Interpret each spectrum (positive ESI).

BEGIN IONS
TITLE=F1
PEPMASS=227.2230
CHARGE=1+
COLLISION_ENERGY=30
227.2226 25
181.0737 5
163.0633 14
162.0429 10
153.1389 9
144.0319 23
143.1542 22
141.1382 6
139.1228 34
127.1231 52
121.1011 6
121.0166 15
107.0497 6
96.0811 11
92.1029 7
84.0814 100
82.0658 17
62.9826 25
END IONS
Ion C12H27N4+, likely [M+H]+ of C12H26N4; structure open. RT = 0.8 min.
Annotated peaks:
- 82.0658 = C5H8N+ (loss of C7H19N3)
- 84.0814 = C5H10N+ (loss of C7H17N3)
- 96.0811 = C6H10N+ (loss of C6H17N3)
- 121.1011 = C9H13+ (loss of C3H14N4)
- 127.1231 = C7H15N2+ (loss of C5H12N2)
- 139.1228 = C8H15N2+ (loss of C4H12N2)
- 141.1382 = C8H17N2+ (loss of C4H10N2)
- 143.1542 = C8H19N2+ (loss of C4H8N2)
- 153.1389 = C9H17N2+ (loss of C3H10N2)
- 227.2226 = C12H27N4+ (precursor)
Ranked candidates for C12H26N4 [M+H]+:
- 1,5,9,13-tetrazacyclohexadec-13-ene, C1=NCCCNCCCNCCCNCC1: 0.28
- 2-[4-(1,3-diazinan-2-yl)butyl]-1,3-diazinane, C1CNC(CCCCC2NCCCN2)NC1: 0.06
- 1,4,8,11-tetrazabicyclo[6.6.2]hexadecane, C1CNCCN2CCCNCCN(C1)CC2: 0.05
- 1-[4-(1,3-diazinan-2-yl)butyl]-1,3-diazinane, C1CNC(CCCCN2CCCNC2)NC1: 0.03
- other: 0.58

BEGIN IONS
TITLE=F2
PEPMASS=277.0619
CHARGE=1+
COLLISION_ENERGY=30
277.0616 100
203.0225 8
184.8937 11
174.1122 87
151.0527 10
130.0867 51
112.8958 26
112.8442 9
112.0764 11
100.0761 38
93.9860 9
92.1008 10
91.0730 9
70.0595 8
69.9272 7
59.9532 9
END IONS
C8H18N2O4S, seen as [M+K]+; assigned to 4-(2-Hydroxyethyl)-1-piperazineethanesulfonic acid, O=S(=O)(O)CCN1CCN(CCO)CC1. Class: Diazinanes. Another ion of the same compound would help confirm this. RT = 0.7 min.
Annotated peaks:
- 100.0761 = C5H10NO+ (loss of C3H8KNO3S)
- 112.0764 = C6H10NO+ (loss of C2H8KNO3S)
- 130.0867 = C6H12NO2+ (loss of C2H6KNO2S)
- 151.0527 = C7H12KO+ (loss of CH6N2O3S)
- 174.1122 = C8H16NO3+ (loss of H2KNOS)
- 277.0616 = C8H18KN2O4S+ (precursor)

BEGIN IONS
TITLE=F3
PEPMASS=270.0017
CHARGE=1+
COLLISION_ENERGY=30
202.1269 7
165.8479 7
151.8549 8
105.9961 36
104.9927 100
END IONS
No confident match or formula. RT = 0.7 min

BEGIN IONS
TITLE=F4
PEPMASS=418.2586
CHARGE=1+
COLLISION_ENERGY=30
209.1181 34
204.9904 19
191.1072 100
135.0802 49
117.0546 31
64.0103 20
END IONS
Ion C24H36NO5+, likely [M+NH4]+ of C24H32O5; structure open. Class: Benzene and substituted derivatives. RT = 0.7 min.
Annotated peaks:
- 117.0546 = C5H9O3+
- 135.0802 = C9H11O+
- 191.1072 = C12H15O2+
- 209.1181 = C12H17O3+
Ranked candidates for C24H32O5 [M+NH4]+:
- CCCOCC(O)COc1ccc(C(C)(C)c2ccc(OCC3CO3)cc2)cc1: 0.27
- CC(C)OCC(O)COc1ccc(C(C)(C)c2ccc(OCC3CO3)cc2)cc1 (in silico): 0.16
- other: 0.57

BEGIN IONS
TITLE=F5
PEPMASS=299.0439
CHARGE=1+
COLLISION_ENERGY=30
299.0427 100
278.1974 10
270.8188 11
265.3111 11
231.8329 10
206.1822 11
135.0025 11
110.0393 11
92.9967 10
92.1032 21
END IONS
No confident match or formula. RT = 0.7 min

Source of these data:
Species: Homo sapiens
Acquired on: Thermo Q Exactive Orbitrap
Method: lipidomics, positive mode
Material: cultured CD34+-derived reticulocytes
Extract: MeOH:MeCN:H2O (5:3:2)
Data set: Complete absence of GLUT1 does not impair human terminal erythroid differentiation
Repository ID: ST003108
